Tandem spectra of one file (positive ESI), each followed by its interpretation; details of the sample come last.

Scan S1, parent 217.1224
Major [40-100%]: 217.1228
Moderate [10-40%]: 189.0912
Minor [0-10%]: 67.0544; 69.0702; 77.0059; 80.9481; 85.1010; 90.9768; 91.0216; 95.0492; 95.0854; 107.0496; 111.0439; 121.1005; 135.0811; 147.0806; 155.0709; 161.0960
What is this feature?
Composition C14H17O2+; not identified further. Estimated probability 0.92. It comes off at 3.6 min.
Peak assignments: m/z 69.0702 C5H9+ loss of C9H8O2; m/z 85.1010 C6H13+ loss of C8H4O2; m/z 95.0492 C6H7O+ loss of C8H10O; m/z 111.0439 C6H7O2+ loss of C8H10; m/z 121.1005 C9H13+ loss of C5H4O2; m/z 135.0811 C9H11O+ loss of C5H6O; m/z 147.0806 C10H11O+ loss of C4H6O; m/z 161.0960 C11H13O+ loss of C3H4O; m/z 189.0912 C12H13O2+ loss of C2H4; m/z 217.1228 precursor

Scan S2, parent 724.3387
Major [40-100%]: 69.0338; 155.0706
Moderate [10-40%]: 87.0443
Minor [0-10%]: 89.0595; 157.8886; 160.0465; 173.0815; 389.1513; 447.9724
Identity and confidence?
C32H54NO17+; most likely C32H50O17 as [M+NH4]+. No structure assigned. Class: Carboxylic acids and derivatives. Estimated probability 0.94. It comes off at 3.7 min.
Peak assignments: m/z 69.0338 C4H5O+; m/z 87.0443 C4H7O2+; m/z 89.0595 C4H9O2+; m/z 155.0706 C8H11O3+; m/z 173.0815 C8H13O4+
Candidates for C32H50O17 [M+NH4]+, with the chance of each: CC(O)CC(=O)OC(C)CC(=O)OC(C)CC(=O)OC(C)CC(=O)OC(C)CC(=O)OC(C)CC(=O)OC(C)CC(=O)OC(C)CC(=O)O (in silico): 23%; something else: 77%

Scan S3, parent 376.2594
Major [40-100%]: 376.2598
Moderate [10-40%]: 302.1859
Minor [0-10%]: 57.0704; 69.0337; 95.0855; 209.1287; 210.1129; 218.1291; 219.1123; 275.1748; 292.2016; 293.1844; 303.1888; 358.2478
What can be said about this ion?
Composition C21H34N3O3+; not identified further. Class: Benzene and substituted derivatives. Estimated probability 0.93. It comes off at 3.7 min.
Peak assignments: m/z 57.0704 C4H9+; m/z 69.0337 C4H5O+; m/z 95.0855 C7H11+; m/z 209.1287 C11H17N2O2+ loss of C10H17NO; m/z 210.1129 C11H16NO3+ loss of C10H18N2; m/z 218.1291 C12H16N3O+ loss of C9H18O2; m/z 219.1123 C12H15N2O2+ loss of C9H19NO; m/z 275.1748 C16H23N2O2+ loss of C5H11NO; m/z 292.2016 C16H26N3O2+ loss of C5H8O; m/z 293.1844 C16H25N2O3+ loss of C5H9N; m/z 302.1859 C17H24N3O2+ loss of C4H10O; m/z 358.2478 C21H32N3O2+ loss of H2O; m/z 376.2598 precursor

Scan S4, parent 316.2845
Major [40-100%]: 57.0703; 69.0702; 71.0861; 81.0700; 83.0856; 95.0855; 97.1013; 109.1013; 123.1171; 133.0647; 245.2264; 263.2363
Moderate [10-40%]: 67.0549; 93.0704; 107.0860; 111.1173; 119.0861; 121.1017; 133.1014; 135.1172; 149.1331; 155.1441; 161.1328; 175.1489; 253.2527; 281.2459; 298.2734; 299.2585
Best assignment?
Level 3: related to the [M+NH4]+ ion of Neodihydroprotolichesterinic acid, CC1C(=O)OC(CCCCCCCCCC(C)(C)C)C1C(=O)O, with -CO (-27.9949 Da). (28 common, 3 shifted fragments) So [M+NH4]+ of C18H34O3. The scaffold is a hypothesis. It comes off at 3.8 min.
Peak assignments: m/z 57.0703 C4H9+; m/z 67.0549 C5H7+; m/z 69.0702 C5H9+; m/z 71.0861 C5H11+; m/z 81.0700 C6H9+; m/z 83.0856 C6H11+; m/z 93.0704 C7H9+; m/z 95.0855 C7H11+; m/z 97.1013 C7H13+; m/z 107.0860 C8H11+; m/z 109.1013 C8H13+; m/z 111.1173 C8H15+; m/z 119.0861 C9H11+ loss of C9H27NO3; m/z 121.1017 C9H13+ loss of C9H25NO3; m/z 123.1171 C9H15+ loss of C9H23NO3; m/z 133.1014 C10H13+ loss of C8H25NO3; m/z 135.1172 C10H15+ loss of C8H23NO3; m/z 149.1331 C11H17+ loss of C7H21NO3; m/z 161.1328 C12H17+ loss of C6H21NO3; m/z 245.2264 C18H29+ loss of H9NO3; m/z 253.2527 C17H33O+ loss of CH5NO2; m/z 263.2363 C18H31O+ loss of 2 H2O + NH3; m/z 281.2459 C18H33O2+ loss of H2O + NH3; m/z 299.2585 C18H35O3+ loss of NH3

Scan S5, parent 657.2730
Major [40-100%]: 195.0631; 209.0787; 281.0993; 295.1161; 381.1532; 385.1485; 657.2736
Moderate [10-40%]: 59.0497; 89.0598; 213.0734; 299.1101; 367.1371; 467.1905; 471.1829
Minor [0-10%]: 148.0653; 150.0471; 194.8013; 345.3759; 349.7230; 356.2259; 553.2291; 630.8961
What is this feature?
C29H46NaO15+; most likely C29H46O15 as [M+Na]+. No structure assigned. Class: Carboxylic acids and derivatives. Estimated probability 0.98. It comes off at 3.9 min.
Peak assignments: m/z 59.0497 C3H7O+; m/z 89.0598 C4H9O2+; m/z 195.0631 C8H12NaO4+; m/z 209.0787 C9H14NaO4+; m/z 213.0734 C8H14NaO5+; m/z 281.0993 C12H18NaO6+; m/z 299.1101 C12H20NaO7+; m/z 471.1829 C20H32NaO11+ loss of C9H14O4; m/z 657.2736 precursor
Candidates for C29H46O15 [M+Na]+, with the chance of each: COC(=O)CC(C)OC(=O)CC(C)OC(=O)CC(C)OC(=O)CC(C)OC(=O)CC(C)OC(=O)CC(C)OC(=O)CC(C)O (in silico): 18%; something else: 82%

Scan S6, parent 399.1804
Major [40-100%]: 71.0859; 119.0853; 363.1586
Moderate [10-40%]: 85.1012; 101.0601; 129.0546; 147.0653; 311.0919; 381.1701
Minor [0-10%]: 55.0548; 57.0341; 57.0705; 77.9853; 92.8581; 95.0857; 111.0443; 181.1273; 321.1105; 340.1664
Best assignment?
Tentative composition C23H27O6+. Estimated probability 0.80. It comes off at 4.0 min.
Peak assignments: m/z 55.0548 C4H7+; m/z 57.0341 C3H5O+; m/z 57.0705 C4H9+; m/z 71.0859 C5H11+; m/z 85.1012 C6H13+; m/z 95.0857 C7H11+; m/z 101.0601 C5H9O2+; m/z 111.0443 C6H7O2+; m/z 119.0853 C9H11+; m/z 129.0546 C6H9O3+; m/z 147.0653 C6H11O4+; m/z 311.0919 C18H15O5+ loss of C5H12O; m/z 321.1105 C20H17O4+ loss of C3H10O2; m/z 363.1586 C23H23O4+ loss of 2 H2O; m/z 381.1701 C23H25O5+ loss of H2O

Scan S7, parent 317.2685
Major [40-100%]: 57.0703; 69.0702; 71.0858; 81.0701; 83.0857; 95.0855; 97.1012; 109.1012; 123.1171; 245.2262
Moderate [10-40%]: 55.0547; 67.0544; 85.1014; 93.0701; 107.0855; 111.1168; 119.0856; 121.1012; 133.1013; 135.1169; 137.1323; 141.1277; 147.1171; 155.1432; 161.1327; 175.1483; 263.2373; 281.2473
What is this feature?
[M+H]+ of C18H36O4. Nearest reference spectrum 9,10-Dihydroxystearic acid, CCCCCCCCC(O)C(O)CCCCCCCC(=O)O; the fit is partial, so an isomer is as likely. Chain isomers are possible. (Lipids and lipid-like molecules / Fatty Acyls). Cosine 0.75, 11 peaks. It comes off at 4.1 min.
Peak assignments: m/z 55.0547 C4H7+; m/z 57.0703 C4H9+; m/z 67.0544 C5H7+; m/z 69.0702 C5H9+; m/z 71.0858 C5H11+; m/z 81.0701 C6H9+; m/z 83.0857 C6H11+; m/z 95.0855 C7H11+; m/z 97.1012 C7H13+; m/z 109.1012 C8H13+; m/z 263.2373 C18H31O+ loss of 3 H2O

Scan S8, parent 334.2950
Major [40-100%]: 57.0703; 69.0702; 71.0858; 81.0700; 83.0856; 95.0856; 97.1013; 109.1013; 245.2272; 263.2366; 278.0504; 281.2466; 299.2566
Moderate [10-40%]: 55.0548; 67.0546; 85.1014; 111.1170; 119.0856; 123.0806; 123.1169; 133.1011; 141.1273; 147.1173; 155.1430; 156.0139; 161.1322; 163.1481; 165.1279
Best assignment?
Level 3: C18H36O4 | [M+NH4]+ | 9,10-Dihydroxystearic acid or isomer | CCCCCCCCC(O)C(O)CCCCCCCC(=O)O In shorthand, FA 18:0;O2. Branching and double-bond position are not determined by this spectrum. Class: Lipids and lipid-like molecules > Fatty Acyls. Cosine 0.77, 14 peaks. It comes off at 4.1 min.
Peak assignments: m/z 55.0548 C4H7+; m/z 57.0703 C4H9+; m/z 67.0546 C5H7+; m/z 69.0702 C5H9+; m/z 71.0858 C5H11+; m/z 81.0700 C6H9+; m/z 83.0856 C6H11+; m/z 95.0856 C7H11+; m/z 97.1013 C7H13+; m/z 109.1013 C8H13+; m/z 245.2272 C18H29+ loss of H11NO4; m/z 263.2366 C18H31O+ loss of H9NO3; m/z 281.2466 C18H33O2+ loss of 2 H2O + NH3; m/z 299.2566 C18H35O3+ loss of H2O + NH3

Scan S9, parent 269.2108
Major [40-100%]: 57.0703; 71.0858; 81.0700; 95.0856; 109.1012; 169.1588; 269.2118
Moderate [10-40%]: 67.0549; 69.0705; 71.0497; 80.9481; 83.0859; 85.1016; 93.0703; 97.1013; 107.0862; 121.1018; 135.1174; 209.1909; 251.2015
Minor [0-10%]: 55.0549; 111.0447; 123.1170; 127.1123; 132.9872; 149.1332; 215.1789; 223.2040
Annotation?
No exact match. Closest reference: 3-Hydroxyhexadecanoic acid, CCCCCCCCCCCCCC(O)CC(=O)O ([M+H-H2O]+ 255.2319), shifted by +13.9793 (+O -H2). (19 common, 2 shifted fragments) That gives C16H29O3+. The scaffold is a hypothesis. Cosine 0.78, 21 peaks. It comes off at 4.2 min.
Peak assignments: m/z 55.0549 C4H7+; m/z 57.0703 C4H9+; m/z 67.0549 C5H7+; m/z 69.0705 C5H9+; m/z 71.0497 C4H7O+ loss of C12H22O2; m/z 71.0858 C5H11+ loss of C11H18O3; m/z 81.0700 C6H9+ loss of C10H20O3; m/z 83.0859 C6H11+ loss of C10H18O3; m/z 85.1016 C6H13+ loss of C10H16O3; m/z 93.0703 C7H9+ loss of C9H20O3; m/z 95.0856 C7H11+ loss of C9H18O3; m/z 97.1013 C7H13+ loss of C9H16O3; m/z 107.0862 C8H11+ loss of C8H18O3; m/z 109.1012 C8H13+ loss of C8H16O3; m/z 111.0447 C6H7O2+ loss of C10H22O; m/z 121.1018 C9H13+ loss of C7H16O3; m/z 123.1170 C9H15+ loss of C7H14O3; m/z 127.1123 C8H15O+ loss of C8H14O2; m/z 135.1174 C10H15+ loss of C6H14O3; m/z 149.1332 C11H17+ loss of C5H12O3; m/z 269.2118 precursor

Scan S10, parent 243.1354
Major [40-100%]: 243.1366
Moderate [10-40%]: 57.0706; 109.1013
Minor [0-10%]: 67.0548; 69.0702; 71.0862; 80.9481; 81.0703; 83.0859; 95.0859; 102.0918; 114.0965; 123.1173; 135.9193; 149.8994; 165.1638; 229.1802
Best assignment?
Composition C14H20NaO2+; not identified further. This ion alone may not settle the call. Estimated probability 0.92. It comes off at 4.3 min.
Peak assignments: m/z 57.0706 C4H9+ loss of C10H11NaO2; m/z 67.0548 C5H7+ loss of C9H13NaO2; m/z 69.0702 C5H9+ loss of C9H11NaO2; m/z 71.0862 C5H11+ loss of C9H9NaO2; m/z 81.0703 C6H9+ loss of C8H11NaO2; m/z 83.0859 C6H11+ loss of C8H9NaO2; m/z 95.0859 C7H11+ loss of C7H9NaO2; m/z 109.1013 C8H13+ loss of C6H7NaO2; m/z 123.1173 C9H15+ loss of C5H5NaO2; m/z 243.1366 precursor

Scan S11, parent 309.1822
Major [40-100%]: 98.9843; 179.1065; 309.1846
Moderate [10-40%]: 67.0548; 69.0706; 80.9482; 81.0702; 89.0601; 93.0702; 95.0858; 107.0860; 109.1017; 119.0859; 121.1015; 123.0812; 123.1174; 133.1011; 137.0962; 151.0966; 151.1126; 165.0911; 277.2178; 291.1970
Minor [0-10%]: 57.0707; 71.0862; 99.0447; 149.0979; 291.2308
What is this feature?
Composition C16H30KO3+; not identified further. This ion alone may not settle the call. Estimated probability 0.93. It comes off at 4.3 min.
Peak assignments: m/z 57.0707 C4H9+; m/z 67.0548 C5H7+; m/z 69.0706 C5H9+; m/z 71.0862 C5H11+; m/z 81.0702 C6H9+; m/z 93.0702 C7H9+; m/z 95.0858 C7H11+; m/z 98.9843 C2H4KO2+; m/z 99.0447 C5H7O2+; m/z 107.0860 C8H11+; m/z 109.1017 C8H13+; m/z 119.0859 C9H11+ loss of C7H19KO3; m/z 121.1015 C9H13+ loss of C7H17KO3; m/z 123.0812 C8H11O+ loss of C8H19KO2; m/z 123.1174 C9H15+ loss of C7H15KO3; m/z 133.1011 C10H13+ loss of C6H17KO3; m/z 137.0962 C9H13O+ loss of C7H17KO2; m/z 151.1126 C10H15O+ loss of C6H15KO2; m/z 309.1846 precursor

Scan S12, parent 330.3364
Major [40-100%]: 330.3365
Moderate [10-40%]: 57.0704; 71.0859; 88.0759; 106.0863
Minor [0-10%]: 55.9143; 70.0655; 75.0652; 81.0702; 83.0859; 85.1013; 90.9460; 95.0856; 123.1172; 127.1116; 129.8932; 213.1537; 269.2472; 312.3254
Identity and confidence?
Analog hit: 2,2'-(Tetradecylimino)diethanol | CCCCCCCCCCCCCCN(CCO)CCO | [M+H]+ | delta +28.0313 | +C2H4. 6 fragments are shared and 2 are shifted. So [M+H]+ of C20H43NO2. The scaffold is a hypothesis. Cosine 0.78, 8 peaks. It comes off at 4.5 min.
Peak assignments: m/z 57.0704 C4H9+; m/z 70.0655 C4H8N+; m/z 71.0859 C5H11+; m/z 83.0859 C6H11+; m/z 85.1013 C6H13+; m/z 88.0759 C4H10NO+; m/z 106.0863 C4H12NO2+; m/z 312.3254 C20H42NO+ loss of H2O; m/z 330.3365 precursor

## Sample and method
Source given for the study: environmental samples
MS platform: Q Exactive
Preparation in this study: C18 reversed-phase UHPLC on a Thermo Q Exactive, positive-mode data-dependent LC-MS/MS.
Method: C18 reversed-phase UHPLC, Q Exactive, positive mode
Project: EMP 500 Metabolomics
